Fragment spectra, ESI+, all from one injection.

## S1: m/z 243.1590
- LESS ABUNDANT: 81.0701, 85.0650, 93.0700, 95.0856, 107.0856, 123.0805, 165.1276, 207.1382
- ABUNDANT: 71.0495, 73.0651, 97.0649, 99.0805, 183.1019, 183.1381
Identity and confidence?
Peaks explained: 183.1381 C11H19O2+, 99.0805 C6H11O+, 71.0495 C4H7O+. C13H23O4+; most likely C13H22O4 as [M+H]+. No structure assigned. Estimated probability 0.90. Retention 2.3 min.

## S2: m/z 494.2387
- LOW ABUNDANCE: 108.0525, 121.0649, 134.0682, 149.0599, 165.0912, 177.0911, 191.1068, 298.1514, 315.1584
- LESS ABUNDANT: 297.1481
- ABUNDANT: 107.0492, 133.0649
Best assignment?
Fragment formulas: 297.1481 C19H21O3+, 177.0911 C11H13O2+, 133.0649 C9H9O+, 107.0492 C7H7O+. Putatively 1,7-bis(4-hydroxyphenyl)-5-[(2R,3R,4S,5S,6R)-3,4,5-trihydroxy-6-(hydroxymethyl)oxan-2-yl]oxyheptan-3-one (C25H32O9, [M+NH4]+): C(=O)(CCc1ccc(O)cc1)CC(CCc1ccc(O)cc1)OC1OC(CO)C(O)C(O)C1O Stereochemistry is not determined. Retention 2.3 min.

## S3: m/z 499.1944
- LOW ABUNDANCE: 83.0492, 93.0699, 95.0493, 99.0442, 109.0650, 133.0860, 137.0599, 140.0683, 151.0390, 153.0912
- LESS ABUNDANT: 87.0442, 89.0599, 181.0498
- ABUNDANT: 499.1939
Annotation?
C25H32NaO9+; most likely C25H32O9 as [M+Na]+. No structure assigned. This ion alone may not settle the call. Estimated probability 0.90. Retention 2.3 min.

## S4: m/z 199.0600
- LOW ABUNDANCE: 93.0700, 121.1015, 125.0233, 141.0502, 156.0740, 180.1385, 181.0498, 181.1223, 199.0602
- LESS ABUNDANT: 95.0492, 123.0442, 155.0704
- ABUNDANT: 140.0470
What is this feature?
Main product ions: 155.0704 C8H11O3+, 95.0492 C6H7O+. [M+H]+ of C9H10O5. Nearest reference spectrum Syringic acid, COc1cc(C(=O)O)cc(OC)c1O; the fit is partial, so an isomer is as likely. Retention 2.3 min.

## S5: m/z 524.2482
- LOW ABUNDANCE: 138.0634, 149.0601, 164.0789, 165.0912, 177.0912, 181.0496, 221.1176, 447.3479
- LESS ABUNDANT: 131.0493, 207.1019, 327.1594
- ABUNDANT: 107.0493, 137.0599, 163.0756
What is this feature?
C26H38NO10+; most likely C26H34O10 as [M+NH4]+. No structure assigned. Estimated probability 0.99. Retention 2.3 min.

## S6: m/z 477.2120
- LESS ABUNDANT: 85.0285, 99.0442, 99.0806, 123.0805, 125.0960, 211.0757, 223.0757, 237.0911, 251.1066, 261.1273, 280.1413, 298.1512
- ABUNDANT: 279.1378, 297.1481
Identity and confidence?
Fragment formulas: 297.1481 C19H21O3+, 279.1378 C19H19O2+, 237.0911 C16H13O2+, 223.0757 C15H11O2+. C25H33O9+; most likely C25H32O9 as [M+H]+. No structure assigned. Estimated probability 1.00. Retention 2.3 min.

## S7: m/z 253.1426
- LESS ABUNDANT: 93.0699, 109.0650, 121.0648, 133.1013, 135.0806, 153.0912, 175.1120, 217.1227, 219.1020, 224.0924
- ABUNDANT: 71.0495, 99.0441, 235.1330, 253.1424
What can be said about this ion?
Peaks explained: 235.1330 C14H19O3+, 219.1020 C13H15O3+, 135.0806 C9H11O+, 121.0648 C8H9O+, 99.0441 C5H7O2+, 71.0495 C4H7O+. The ion is C14H21O4+. Estimated probability 0.99. Retention 2.4 min.

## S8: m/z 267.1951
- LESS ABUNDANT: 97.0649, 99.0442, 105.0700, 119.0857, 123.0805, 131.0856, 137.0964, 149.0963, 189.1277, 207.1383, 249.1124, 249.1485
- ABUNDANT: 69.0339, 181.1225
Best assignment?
The ion is C16H27O3+. Estimated probability 0.98. Retention 2.4 min.

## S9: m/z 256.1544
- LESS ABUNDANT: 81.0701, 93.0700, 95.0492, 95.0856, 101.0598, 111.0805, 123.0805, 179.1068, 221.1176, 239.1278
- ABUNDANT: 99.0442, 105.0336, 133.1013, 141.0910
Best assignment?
The ion is C13H22NO4+. Estimated probability 0.93. Retention 2.4 min.

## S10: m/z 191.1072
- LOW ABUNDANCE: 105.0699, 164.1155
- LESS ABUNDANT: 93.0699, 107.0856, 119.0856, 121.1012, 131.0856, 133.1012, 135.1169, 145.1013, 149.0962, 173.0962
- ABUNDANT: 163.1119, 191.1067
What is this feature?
Main product ions: 173.0962 C12H13O+, 163.1119 C11H15O+, 145.1013 C11H13+. The ion is C12H15O2+. Estimated probability 1.00. Retention 2.4 min.

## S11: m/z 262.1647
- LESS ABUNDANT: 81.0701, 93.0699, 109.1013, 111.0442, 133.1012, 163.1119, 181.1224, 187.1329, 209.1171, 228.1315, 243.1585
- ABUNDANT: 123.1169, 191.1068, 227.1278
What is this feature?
Fragment formulas: 227.1278 C12H19O4+, 191.1068 C12H15O2+, 181.1224 C11H17O2+, 123.1169 C9H15+. C12H24NO5+; most likely C12H20O5 as [M+NH4]+. No structure assigned. Estimated probability 0.95. Retention 2.4 min.

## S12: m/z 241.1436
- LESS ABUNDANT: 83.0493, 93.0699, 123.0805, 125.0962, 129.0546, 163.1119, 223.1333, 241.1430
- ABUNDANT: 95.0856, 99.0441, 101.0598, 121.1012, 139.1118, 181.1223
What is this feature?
Peaks explained: 121.1012 C9H13+, 95.0856 C7H11+. The ion is C13H21O4+. Estimated probability 0.99. Retention 2.4 min.

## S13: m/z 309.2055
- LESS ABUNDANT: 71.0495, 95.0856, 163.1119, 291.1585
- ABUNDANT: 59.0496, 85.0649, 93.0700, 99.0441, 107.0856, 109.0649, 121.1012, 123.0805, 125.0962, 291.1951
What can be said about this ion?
Fragment formulas: 99.0441 C5H7O2+, 85.0649 C5H9O+. The ion is C18H29O4+. Estimated probability 0.99. Retention 2.4 min.

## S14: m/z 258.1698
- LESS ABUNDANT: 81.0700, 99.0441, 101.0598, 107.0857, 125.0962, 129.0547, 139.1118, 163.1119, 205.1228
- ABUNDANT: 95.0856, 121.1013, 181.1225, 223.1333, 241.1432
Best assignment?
Fragments: 241.1432 C13H21O4+, 181.1225 C11H17O2+, 95.0856 C7H11+. The ion is C13H24NO4+. Estimated probability 0.99. Retention 2.4 min.

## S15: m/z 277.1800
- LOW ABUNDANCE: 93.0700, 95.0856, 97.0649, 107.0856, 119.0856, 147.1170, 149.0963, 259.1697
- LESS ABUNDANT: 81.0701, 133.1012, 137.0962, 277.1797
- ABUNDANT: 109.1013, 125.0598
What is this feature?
Assigned ions: 125.0598 C7H9O2+, 109.1013 C8H13+. The ion is C17H25O3+. Estimated probability 1.00. Retention 2.4 min.

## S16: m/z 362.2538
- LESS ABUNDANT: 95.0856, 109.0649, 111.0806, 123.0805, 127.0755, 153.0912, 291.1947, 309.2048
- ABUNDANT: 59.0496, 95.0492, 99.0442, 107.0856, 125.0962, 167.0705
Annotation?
C18H36NO6+; most likely C18H32O6 as [M+NH4]+. No structure assigned. Estimated probability 0.98. Retention 2.4 min.
Structure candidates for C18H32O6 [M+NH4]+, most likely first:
  delta14-10-PhytoF, CCC(O)C=CC1OC(C(O)CCCCCCCC(=O)O)CC1O, p=6%
  delta14-9-PhytoF, CCC(O)C=CC(O)C1CC(O)C(CCCCCCCC(=O)O)O1, p=5%
  FA 18:2+4O, CCC(O)C1CC(O)C(C=CC(O)CCCCCCCC(=O)O)O1, p=4%
  other, p=85%

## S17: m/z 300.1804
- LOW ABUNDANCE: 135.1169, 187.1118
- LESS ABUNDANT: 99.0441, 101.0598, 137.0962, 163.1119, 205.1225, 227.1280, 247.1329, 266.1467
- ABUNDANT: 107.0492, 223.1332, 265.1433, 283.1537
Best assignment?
Fragment formulas: 265.1433 C15H21O4+, 223.1332 C13H19O3+, 107.0492 C7H7O+. C15H26NO5+; most likely C15H22O5 as [M+NH4]+. No structure assigned. Estimated probability 0.98. Retention 2.5 min.
Structure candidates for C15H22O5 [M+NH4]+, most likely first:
  artemisinin, CC1CCC2C(C)C(=O)OC3OC4(C)CCC1C32OO4, p=8%
  Pleurospiroketal A, C=C1C2CCC(C)(O)C(O)C2OC12OC(C)(C)CC2=O, p=4%
  4,4-bis(2-oxopropyl)nonane-2,5,8-trione, CC(=O)CCC(=O)C(CC(C)=O)(CC(C)=O)CC(C)=O, p=4%
  C=C1C(=O)OC(CC(C)=O)C1CC(=O)C(C)CCCO, p=3%
  other, p=81%

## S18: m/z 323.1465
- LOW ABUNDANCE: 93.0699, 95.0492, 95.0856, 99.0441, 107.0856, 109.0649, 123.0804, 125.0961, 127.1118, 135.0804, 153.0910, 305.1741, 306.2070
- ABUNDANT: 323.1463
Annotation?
The ion is C15H24NaO6+. This ion alone may not settle the call. Estimated probability 0.97. Retention 2.5 min.

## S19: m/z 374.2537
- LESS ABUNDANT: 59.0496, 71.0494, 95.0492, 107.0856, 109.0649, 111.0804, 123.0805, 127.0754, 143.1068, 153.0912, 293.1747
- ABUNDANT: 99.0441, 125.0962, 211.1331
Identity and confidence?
Fragment formulas: 211.1331 C12H19O3+, 153.0912 C9H13O2+, 143.1068 C8H15O2+, 109.0649 C7H9O+, 107.0856 C8H11+, 99.0441 C5H7O2+. C19H36NO6+; most likely C19H32O6 as [M+NH4]+. No structure assigned. Estimated probability 0.90. Retention 2.5 min.

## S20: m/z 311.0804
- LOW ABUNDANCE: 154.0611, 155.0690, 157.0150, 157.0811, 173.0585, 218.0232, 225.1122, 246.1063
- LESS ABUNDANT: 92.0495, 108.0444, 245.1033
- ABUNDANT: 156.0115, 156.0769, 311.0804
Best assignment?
Assigned ions: 156.0769 C6H10N3O2+, 156.0115 C6H6NO2S+. [M+H]+ of Sulfadimethoxine (C12H14N4O4S); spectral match. COc1cc(NS(=O)(=O)c2ccc(N)cc2)nc(OC)n1 Alternative with the same formula: Sulfadoxine (COc1ncnc(NS(=O)(=O)c2ccc(N)cc2)c1OC). Retention 2.5 min.

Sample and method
Source: Homo sapiens
Acquired on: Q Exactive
Method: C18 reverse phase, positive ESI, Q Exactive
Extract: ethanol-water (9:1)
Time: day 4
Material: arm skin swab
